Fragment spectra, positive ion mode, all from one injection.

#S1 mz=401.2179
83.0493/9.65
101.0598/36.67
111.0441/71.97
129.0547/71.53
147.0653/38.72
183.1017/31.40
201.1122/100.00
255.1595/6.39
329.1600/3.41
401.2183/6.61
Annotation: The ion is C20H33O8+. Likely class: Carboxylic acids and derivatives. (p = 1.00). It comes off at 0.7 min.
Fragment ions: 83.0493: C5H7O+; 101.0598: C5H9O2+; 111.0441: C6H7O2+; 183.1017: C10H15O3+; 201.1122: C10H17O4+; 255.1595: C14H23O4+; 401.2183: precursor

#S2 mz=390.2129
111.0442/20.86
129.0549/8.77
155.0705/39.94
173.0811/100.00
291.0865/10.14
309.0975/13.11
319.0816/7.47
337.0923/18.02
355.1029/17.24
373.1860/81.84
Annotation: Ion C18H32NO8+, likely [M+NH4]+ of C18H28O8; structure open. (p = 0.99). It comes off at 1.1 min.
Fragment ions: 111.0442: C6H7O2+; 155.0705: C8H11O3+; 173.0811: C8H13O4+; 373.1860: C18H29O8+

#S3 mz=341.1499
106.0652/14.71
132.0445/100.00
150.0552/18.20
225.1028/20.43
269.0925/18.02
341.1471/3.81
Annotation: The ion is C19H21N2O4+. (p = 0.99). It comes off at 0.5 min.
Fragment ions: 106.0652: C7H8N+; 132.0445: C8H6NO+; 150.0552: C8H8NO2+; 225.1028: C14H13N2O+; 269.0925: C15H13N2O3+; 341.1471: precursor

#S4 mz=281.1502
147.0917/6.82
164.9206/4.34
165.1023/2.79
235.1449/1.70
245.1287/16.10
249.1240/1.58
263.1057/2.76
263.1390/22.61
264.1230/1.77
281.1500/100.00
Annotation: The ion is C14H21N2O4+. (p = 0.99). It comes off at 0.7 min.
Fragment ions: 147.0917: C9H11N2+; 165.1023: C9H13N2O+; 235.1449: C13H19N2O2+; 245.1287: C14H17N2O2+; 249.1240: C13H17N2O3+; 263.1390: C14H19N2O3+; 264.1230: C14H18NO4+; 281.1500: precursor

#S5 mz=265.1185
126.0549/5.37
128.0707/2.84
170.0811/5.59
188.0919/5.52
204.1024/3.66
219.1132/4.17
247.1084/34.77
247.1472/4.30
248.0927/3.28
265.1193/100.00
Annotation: The ion is C13H17N2O4+. (p = 0.99). It comes off at 1.3 min.
Fragment ions: 126.0549: C6H8NO2+; 128.0707: C6H10NO2+; 170.0811: C8H12NO3+; 188.0919: C8H14NO4+; 204.1024: C12H14NO2+; 219.1132: C12H15N2O2+; 247.1084: C13H15N2O3+; 248.0927: C13H14NO4+; 265.1193: precursor

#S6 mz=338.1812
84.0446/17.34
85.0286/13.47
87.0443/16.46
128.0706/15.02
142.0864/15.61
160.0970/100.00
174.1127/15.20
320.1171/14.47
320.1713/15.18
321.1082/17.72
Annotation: The ion is C14H28NO8+. (p = 1.00). It comes off at 1.0 min.
Fragment ions: 84.0446: C4H6NO+; 85.0286: C4H5O2+; 87.0443: C4H7O2+; 128.0706: C6H10NO2+; 142.0864: C7H12NO2+; 160.0970: C7H14NO3+; 174.1127: C8H16NO3+; 320.1713: C14H26NO7+

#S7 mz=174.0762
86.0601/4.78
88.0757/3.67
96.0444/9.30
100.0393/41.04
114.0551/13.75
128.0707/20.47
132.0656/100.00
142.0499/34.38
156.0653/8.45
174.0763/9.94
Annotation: Ion C7H12NO4+, likely [M+H]+ of C7H11NO4; structure open. (p = 0.91). It comes off at 1.2 min.
Fragment ions: 86.0601: C4H8NO+; 96.0444: C5H6NO+; 100.0393: C4H6NO2+; 114.0551: C5H8NO2+; 128.0707: C6H10NO2+; 132.0656: C5H10NO3+; 142.0499: C6H8NO3+; 156.0653: C7H10NO3+; 174.0763: precursor

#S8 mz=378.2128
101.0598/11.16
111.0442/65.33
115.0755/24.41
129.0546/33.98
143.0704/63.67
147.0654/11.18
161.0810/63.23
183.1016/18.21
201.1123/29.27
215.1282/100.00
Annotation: Ion C17H32NO8+, likely [M+NH4]+ of C17H28O8; structure open. (p = 0.98). It comes off at 1.0 min.
Chance of each structure for C17H28O8 [M+NH4]+: 0.07 COC(=O)CCCCC(=O)OCCCCOC(=O)CCCCC(=O)O (in silico); 0.04 O=C(O)CCCCCC(=O)OCCCCOC(=O)CCCCC(=O)O (in silico); 0.89 other
Fragment ions: 101.0598: C5H9O2+; 111.0442: C6H7O2+; 115.0755: C6H11O2+; 143.0704: C7H11O3+; 161.0810: C7H13O4+; 183.1016: C10H15O3+; 201.1123: C10H17O4+; 215.1282: C11H19O4+

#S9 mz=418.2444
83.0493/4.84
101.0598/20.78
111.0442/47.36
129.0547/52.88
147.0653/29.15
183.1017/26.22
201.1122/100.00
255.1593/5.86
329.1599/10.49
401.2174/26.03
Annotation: Level 3: C20H32O8 | [M+NH4]+ | (AA-BD)2 cylic or isomer | O=C1CCCCC(=O)OCCCCOC(=O)CCCCC(=O)OCCCCO1. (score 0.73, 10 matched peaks). It comes off at 0.7 min.
Fragment ions: 83.0493: C5H7O+; 101.0598: C5H9O2+; 111.0442: C6H7O2+; 183.1017: C10H15O3+; 201.1122: C10H17O4+; 255.1593: C14H23O4+; 401.2174: C20H33O8+

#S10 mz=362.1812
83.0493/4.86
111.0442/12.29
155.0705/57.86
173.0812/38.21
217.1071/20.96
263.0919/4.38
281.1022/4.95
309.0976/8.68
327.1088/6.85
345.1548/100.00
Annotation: Ion C16H28NO8+, likely [M+NH4]+ of C16H24O8; structure open. (p = 0.96). It comes off at 1.0 min.
Chance of each structure for C16H24O8 [M+NH4]+: 0.42 1,4,11,14-tetraoxacycloicosane-5,10,15,20-tetrone, O=C1CCCCC(=O)OCCOC(=O)CCCCC(=O)OCCO1; 0.03 1,6,11,16-tetraoxacycloicosane-2,5,12,15-tetrone, O=C1CCC(=O)OCCCCOC(=O)CCC(=O)OCCCCO1; 0.55 other
Fragment ions: 83.0493: C5H7O+; 111.0442: C6H7O2+; 155.0705: C8H11O3+; 173.0812: C8H13O4+; 217.1071: C10H17O5+; 263.0919: C14H15O5+; 281.1022: C14H17O6+; 345.1548: C16H25O8+

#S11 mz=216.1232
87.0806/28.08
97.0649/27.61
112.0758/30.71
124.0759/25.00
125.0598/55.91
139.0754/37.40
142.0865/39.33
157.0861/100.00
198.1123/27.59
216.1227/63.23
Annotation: Ion C10H18NO4+, likely [M+H]+ of C10H17NO4; structure open. (p = 0.87). It comes off at 1.2 min.
Fragment ions: 87.0806: C5H11O+; 97.0649: C6H9O+; 112.0758: C6H10NO+; 124.0759: C7H10NO+; 125.0598: C7H9O2+; 139.0754: C8H11O2+; 142.0865: C7H12NO2+; 157.0861: C8H13O3+; 198.1123: C10H16NO3+; 216.1227: precursor

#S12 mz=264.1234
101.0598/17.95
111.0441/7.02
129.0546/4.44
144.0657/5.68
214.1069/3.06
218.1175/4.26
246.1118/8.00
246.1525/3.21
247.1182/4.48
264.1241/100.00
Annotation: The ion is C14H18NO4+. (p = 0.99). It comes off at 1.0 min.
Fragment ions: 101.0598: C5H9O2+; 111.0441: C6H7O2+; 144.0657: C6H10NO3+; 214.1069: C10H16NO4+; 218.1175: C13H16NO2+; 246.1118: C14H16NO3+; 264.1241: precursor

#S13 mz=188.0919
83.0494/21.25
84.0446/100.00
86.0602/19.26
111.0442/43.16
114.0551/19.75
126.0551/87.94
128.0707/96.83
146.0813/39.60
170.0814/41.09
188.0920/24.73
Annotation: The ion is C8H14NO4+. (p = 1.00). It comes off at 1.0 min.
Fragment ions: 83.0494: C5H7O+; 84.0446: C4H6NO+; 86.0602: C4H8NO+; 111.0442: C6H7O2+; 114.0551: C5H8NO2+; 126.0551: C6H8NO2+; 128.0707: C6H10NO2+; 146.0813: C6H12NO3+; 170.0814: C8H12NO3+; 188.0920: precursor

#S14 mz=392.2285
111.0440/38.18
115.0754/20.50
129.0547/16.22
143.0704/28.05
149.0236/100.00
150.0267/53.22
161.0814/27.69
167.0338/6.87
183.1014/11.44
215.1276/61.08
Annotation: Ion C18H34NO8+, likely [M+NH4]+ of C18H30O8; structure open. (p = 0.99). It comes off at 0.5 min.
Chance of each structure for C18H30O8 [M+NH4]+: 0.23 COC(=O)CCCCC(=O)OCCCCOC(=O)CCCCC(=O)OC; 0.77 other
Fragment ions: 111.0440: C6H7O2+; 115.0754: C6H11O2+; 143.0704: C7H11O3+; 149.0236: C8H5O3+; 161.0814: C7H13O4+; 167.0338: C8H7O4+; 183.1014: C10H15O3+; 215.1276: C11H19O4+

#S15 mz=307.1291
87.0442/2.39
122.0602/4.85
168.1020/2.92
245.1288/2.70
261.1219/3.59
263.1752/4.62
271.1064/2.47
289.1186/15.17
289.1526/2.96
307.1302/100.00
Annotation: The ion is C15H19N2O5+. (p = 0.99). It comes off at 1.3 min.
Fragment ions: 87.0442: C4H7O2+; 122.0602: C7H8NO+; 168.1020: C9H14NO2+; 245.1288: C14H17N2O2+; 289.1186: C15H17N2O4+; 307.1302: precursor

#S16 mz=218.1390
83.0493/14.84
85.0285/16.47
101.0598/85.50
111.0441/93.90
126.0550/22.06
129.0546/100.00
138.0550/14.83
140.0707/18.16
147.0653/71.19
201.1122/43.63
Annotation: The ion is C10H20NO4+. (p = 1.00). It comes off at 1.0 min.
Fragment ions: 83.0493: C5H7O+; 85.0285: C4H5O2+; 101.0598: C5H9O2+; 111.0441: C6H7O2+; 138.0550: C7H8NO2+; 140.0707: C7H10NO2+; 201.1122: C10H17O4+

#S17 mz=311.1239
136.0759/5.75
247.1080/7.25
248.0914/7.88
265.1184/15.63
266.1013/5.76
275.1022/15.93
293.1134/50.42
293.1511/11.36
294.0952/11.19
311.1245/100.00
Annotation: Ion C14H19N2O6+, likely [M+H]+ of C14H18N2O6; structure open. (p = 0.86). It comes off at 1.3 min.
Fragment ions: 136.0759: C8H10NO+; 247.1080: C13H15N2O3+; 248.0914: C13H14NO4+; 265.1184: C13H17N2O4+; 275.1022: C14H15N2O4+; 293.1134: C14H17N2O5+; 311.1245: precursor

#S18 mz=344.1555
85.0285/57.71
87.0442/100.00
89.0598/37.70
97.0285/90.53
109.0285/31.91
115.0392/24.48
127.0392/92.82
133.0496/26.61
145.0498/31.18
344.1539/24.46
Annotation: Ion C12H26NO10+, likely [M+NH4]+ of C12H22O10; structure open. (p = 0.96). It comes off at 0.9 min.
Fragment ions: 85.0285: C4H5O2+; 87.0442: C4H7O2+; 89.0598: C4H9O2+; 97.0285: C5H5O2+; 109.0285: C6H5O2+; 115.0392: C5H7O3+; 127.0392: C6H7O3+; 133.0496: C5H9O4+; 145.0498: C6H9O4+; 344.1539: precursor

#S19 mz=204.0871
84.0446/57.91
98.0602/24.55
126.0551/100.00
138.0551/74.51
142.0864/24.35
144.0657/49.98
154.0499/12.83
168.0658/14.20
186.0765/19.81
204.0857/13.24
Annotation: The ion is C8H14NO5+. (p = 1.00). It comes off at 0.9 min.
Fragment ions: 84.0446: C4H6NO+; 98.0602: C5H8NO+; 126.0551: C6H8NO2+; 138.0551: C7H8NO2+; 142.0864: C7H12NO2+; 144.0657: C6H10NO3+; 154.0499: C7H8NO3+; 168.0658: C8H10NO3+; 186.0765: C8H12NO4+; 204.0857: precursor

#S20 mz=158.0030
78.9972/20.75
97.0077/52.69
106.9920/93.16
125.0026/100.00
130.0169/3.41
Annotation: No annotation. It comes off at 0.5 min.

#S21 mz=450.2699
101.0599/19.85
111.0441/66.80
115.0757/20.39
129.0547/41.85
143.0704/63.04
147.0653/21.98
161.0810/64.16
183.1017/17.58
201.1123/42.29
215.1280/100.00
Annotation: Ion C21H40NO9+, likely [M+NH4]+ of C21H36O9; structure open. (p = 0.98). It comes off at 0.5 min.
Fragment ions: 101.0599: C5H9O2+; 111.0441: C6H7O2+; 115.0757: C6H11O2+; 143.0704: C7H11O3+; 161.0810: C7H13O4+; 183.1017: C10H15O3+; 201.1123: C10H17O4+; 215.1280: C11H19O4+

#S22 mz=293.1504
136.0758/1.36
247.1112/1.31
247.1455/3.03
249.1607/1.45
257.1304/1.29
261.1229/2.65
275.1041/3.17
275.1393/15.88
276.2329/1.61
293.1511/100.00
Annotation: The ion is C15H21N2O4+. (p = 1.00). It comes off at 0.7 min.
Fragment ions: 136.0758: C8H10NO+; 249.1607: C14H21N2O2+; 261.1229: C14H17N2O3+; 275.1393: C15H19N2O3+; 293.1511: precursor

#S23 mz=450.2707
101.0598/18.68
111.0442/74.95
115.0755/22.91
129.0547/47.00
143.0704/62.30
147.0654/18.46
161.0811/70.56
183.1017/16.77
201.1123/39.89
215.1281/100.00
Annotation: Ion C21H40NO9+, likely [M+NH4]+ of C21H36O9; structure open. (p = 0.97). It comes off at 0.9 min.
Fragment ions: 101.0598: C5H9O2+; 111.0442: C6H7O2+; 115.0755: C6H11O2+; 143.0704: C7H11O3+; 161.0811: C7H13O4+; 183.1017: C10H15O3+; 201.1123: C10H17O4+; 215.1281: C11H19O4+

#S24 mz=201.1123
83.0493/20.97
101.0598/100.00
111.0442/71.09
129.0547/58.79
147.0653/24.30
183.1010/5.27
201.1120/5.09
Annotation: The ion is C10H17O4+. Possibly formed in the source. (p = 1.00). It comes off at 1.1 min.
Fragment ions: 83.0493: C5H7O+; 101.0598: C5H9O2+; 111.0442: C6H7O2+; 183.1010: C10H15O3+; 201.1120: precursor

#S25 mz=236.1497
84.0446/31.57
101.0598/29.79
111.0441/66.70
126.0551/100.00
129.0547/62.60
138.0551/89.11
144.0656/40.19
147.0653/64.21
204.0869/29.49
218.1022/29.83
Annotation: The ion is C10H22NO5+. Another ion of the same compound would help confirm this. (p = 0.98). It comes off at 0.9 min.
Fragment ions: 84.0446: C4H6NO+; 101.0598: C5H9O2+; 111.0441: C6H7O2+; 126.0551: C6H8NO2+; 138.0551: C7H8NO2+

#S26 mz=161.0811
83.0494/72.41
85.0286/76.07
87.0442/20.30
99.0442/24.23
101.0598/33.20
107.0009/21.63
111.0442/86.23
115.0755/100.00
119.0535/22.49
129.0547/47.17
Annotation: The ion is C7H13O4+. Possibly formed in the source. (p = 1.00) May be an in-source fragment of S23. It comes off at 0.9 min.
Fragment ions: 83.0494: C5H7O+; 85.0286: C4H5O2+; 87.0442: C4H7O2+; 99.0442: C5H7O2+; 101.0598: C5H9O2+; 111.0442: C6H7O2+; 115.0755: C6H11O2+

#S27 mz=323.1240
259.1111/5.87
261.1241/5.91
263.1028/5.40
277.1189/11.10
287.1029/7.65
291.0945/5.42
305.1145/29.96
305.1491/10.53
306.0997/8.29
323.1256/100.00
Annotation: The ion is C15H19N2O6+. (p = 0.99). It comes off at 1.2 min.
Fragment ions: 261.1241: C14H17N2O3+; 263.1028: C13H15N2O4+; 277.1189: C14H17N2O4+; 287.1029: C15H15N2O4+; 305.1145: C15H17N2O5+; 323.1256: precursor

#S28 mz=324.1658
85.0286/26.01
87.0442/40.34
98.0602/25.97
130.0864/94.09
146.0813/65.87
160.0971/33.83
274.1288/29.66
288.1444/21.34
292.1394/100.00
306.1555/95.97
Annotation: The ion is C13H26NO8+. (p = 0.98). It comes off at 0.9 min.
Fragment ions: 85.0286: C4H5O2+; 87.0442: C4H7O2+; 98.0602: C5H8NO+; 130.0864: C6H12NO2+; 146.0813: C6H12NO3+; 160.0971: C7H14NO3+; 274.1288: C12H20NO6+; 288.1444: C13H22NO6+; 292.1394: C12H22NO7+; 306.1555: C13H24NO7+

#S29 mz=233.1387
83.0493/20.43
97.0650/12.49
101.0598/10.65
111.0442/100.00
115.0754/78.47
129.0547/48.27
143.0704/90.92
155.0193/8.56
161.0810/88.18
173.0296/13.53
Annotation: Ion C11H21O5+, likely [M+H]+ of C11H20O5; structure open. (p = 0.98). It comes off at 0.9 min.
Chance of each structure for C11H20O5 [M+H]+: 0.15 6-O-(4-hydroxybutyl) 1-O-methyl hexanedioate, COC(=O)CCCCC(=O)OCCCCO; 0.15 7-(4-hydroxybutoxy)-7-oxoheptanoic acid, O=C(O)CCCCCC(=O)OCCCCO; 0.03 neopentyl glycol adipate, CC(C)(CO)COC(=O)CCCCC(=O)O; 0.67 other
Fragment ions: 83.0493: C5H7O+; 97.0650: C6H9O+; 101.0598: C5H9O2+; 111.0442: C6H7O2+; 115.0754: C6H11O2+; 143.0704: C7H11O3+; 161.0810: C7H13O4+

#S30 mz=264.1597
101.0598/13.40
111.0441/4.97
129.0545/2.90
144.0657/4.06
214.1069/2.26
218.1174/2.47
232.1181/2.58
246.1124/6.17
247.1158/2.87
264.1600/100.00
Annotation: The ion is C15H22NO3+. (p = 0.91). It comes off at 1.0 min.
Fragment ions: 101.0598: C5H9O2+; 111.0441: C6H7O2+; 144.0657: C6H10NO3+; 218.1174: C13H16NO2+; 264.1600: precursor

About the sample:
Source given for the study: environmental samples
Instrument: Q Exactive
Study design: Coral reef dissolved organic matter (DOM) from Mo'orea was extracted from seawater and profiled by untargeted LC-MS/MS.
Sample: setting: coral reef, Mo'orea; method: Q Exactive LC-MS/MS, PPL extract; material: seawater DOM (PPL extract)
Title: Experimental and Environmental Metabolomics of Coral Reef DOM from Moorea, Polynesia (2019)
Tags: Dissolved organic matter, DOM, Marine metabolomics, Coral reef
